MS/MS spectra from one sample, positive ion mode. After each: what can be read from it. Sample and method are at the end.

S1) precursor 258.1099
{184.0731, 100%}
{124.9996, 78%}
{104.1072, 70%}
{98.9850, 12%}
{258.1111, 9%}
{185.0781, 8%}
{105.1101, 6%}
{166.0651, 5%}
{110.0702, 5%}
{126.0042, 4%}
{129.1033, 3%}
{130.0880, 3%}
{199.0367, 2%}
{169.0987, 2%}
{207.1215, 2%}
The ion is C8H21NO6P+. RT = 1.1 min.
Fragment ions: 98.9850 = H4O4P+; 104.1072 = C5H14NO+; 124.9996 = C2H6O4P+; 184.0731 = C5H15NO4P+ (loss of C3H6O2); 258.1111 = C8H21NO6P+ precursor

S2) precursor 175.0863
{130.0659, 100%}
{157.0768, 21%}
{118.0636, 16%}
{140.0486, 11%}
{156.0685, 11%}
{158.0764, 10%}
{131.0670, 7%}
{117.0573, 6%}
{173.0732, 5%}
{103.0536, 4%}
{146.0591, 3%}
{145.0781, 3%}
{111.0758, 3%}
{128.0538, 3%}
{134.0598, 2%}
Level 3: related to the [M+H]+ ion of 1-Methylindole-3-carboxylic acid, Cn1cc(C(=O)O)c2ccccc21, with +HN -O (-0.9840 Da). Likely C10H10N2O, observed as [M+H]+. Treat the relationship as a lead only. RT = 3.4 min.
Fragment ions: 130.0659 = C9H8N+ (loss of CH3NO); 157.0768 = C10H9N2+ (loss of H2O)

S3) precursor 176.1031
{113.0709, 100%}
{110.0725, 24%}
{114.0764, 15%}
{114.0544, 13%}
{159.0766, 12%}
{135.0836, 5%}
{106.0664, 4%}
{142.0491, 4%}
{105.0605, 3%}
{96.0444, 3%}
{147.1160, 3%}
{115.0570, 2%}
[M+H]+ of C6H13N3O3: Citrulline, NC(=O)NCCCC(N)C(=O)O. RT = 1.1 min.
Candidates for C6H13N3O3 [M+H]+, with the chance of each: Citrulline, NC(=O)NCCCC(N)C(=O)O 0.92; something else 0.08
Fragment ions: 113.0709 = C5H9N2O+ (loss of CH5NO2); 114.0544 = C5H8NO2+ (loss of CH6N2O); 159.0766 = C6H11N2O3+ (loss of NH3)

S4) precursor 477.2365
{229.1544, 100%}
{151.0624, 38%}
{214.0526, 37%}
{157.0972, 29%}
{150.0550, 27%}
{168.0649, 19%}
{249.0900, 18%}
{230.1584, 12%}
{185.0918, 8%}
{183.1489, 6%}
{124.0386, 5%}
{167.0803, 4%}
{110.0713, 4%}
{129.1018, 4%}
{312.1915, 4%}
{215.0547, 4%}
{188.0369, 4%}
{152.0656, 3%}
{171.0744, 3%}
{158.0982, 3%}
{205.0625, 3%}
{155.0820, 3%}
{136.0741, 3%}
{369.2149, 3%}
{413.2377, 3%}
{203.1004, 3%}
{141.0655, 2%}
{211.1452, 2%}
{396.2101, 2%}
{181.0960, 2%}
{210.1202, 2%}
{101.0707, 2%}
C20H37N4O7S+; most likely C20H36N4O7S as [M+H]+. No structure assigned. RT = 3.8 min.
Candidates for C20H36N4O7S [M+H]+, with the chance of each: CCC(C)C(NC(=O)C1CCCN1C(=O)C(CCS(C)=O)NC(=O)C(N)C(C)O)C(=O)O (in silico) 0.08; CC(C)CC(NC(=O)C1CCCN1C(=O)C(CCS(C)=O)NC(=O)C(N)C(C)O)C(=O)O (in silico) 0.03; something else 0.89
Fragment ions: 110.0713 = C5H8N3+; 124.0386 = C6H6NO2+; 150.0550 = C8H8NO2+; 157.0972 = C7H13N2O2+; 168.0649 = C8H10NO3+; 183.1489 = C10H19N2O+; 185.0918 = C8H13N2O3+; 214.0526 = C9H12NO3S+; 229.1544 = C11H21N2O3+

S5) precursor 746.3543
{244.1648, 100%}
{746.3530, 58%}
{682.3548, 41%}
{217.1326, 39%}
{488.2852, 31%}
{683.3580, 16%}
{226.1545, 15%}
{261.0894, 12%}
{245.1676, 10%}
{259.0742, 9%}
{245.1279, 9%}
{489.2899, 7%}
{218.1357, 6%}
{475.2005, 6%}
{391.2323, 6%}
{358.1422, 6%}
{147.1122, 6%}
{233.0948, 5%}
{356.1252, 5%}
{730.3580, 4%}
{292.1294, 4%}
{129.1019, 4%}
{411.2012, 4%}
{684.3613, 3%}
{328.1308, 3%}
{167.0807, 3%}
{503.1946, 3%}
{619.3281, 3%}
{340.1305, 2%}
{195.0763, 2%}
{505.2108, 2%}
C35H52N7O9S+; most likely C35H51N7O9S as [M+H]+. No structure assigned. RT = 4.1 min.
Candidates for C35H51N7O9S [M+H]+, with the chance of each: CS(=O)CCC(NC(=O)C1CCC(=O)N1)C(=O)N1CCCC1C(=O)NC(Cc1ccccc1)C(=O)N1CCCC1C(=O)NC(CCCCN)C(=O)O (in silico) 0.20; something else 0.80
Fragment ions: 147.1122 = C6H15N2O2+; 217.1326 = C13H17N2O+; 226.1545 = C11H20N3O2+; 244.1648 = C11H22N3O3+; 245.1279 = C14H17N2O2+; 746.3530 = C35H52N7O9S+ precursor

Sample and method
Species: Cutibacterium acnes
MS platform: maXis
Material: culture XAD16 extract
Medium: BHI with XAD16
Setting: anaerobic
Method: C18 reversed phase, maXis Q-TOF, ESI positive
Strain: KPA171202
Extract: methanol-water (4:1)
Treatment: monoculture
Data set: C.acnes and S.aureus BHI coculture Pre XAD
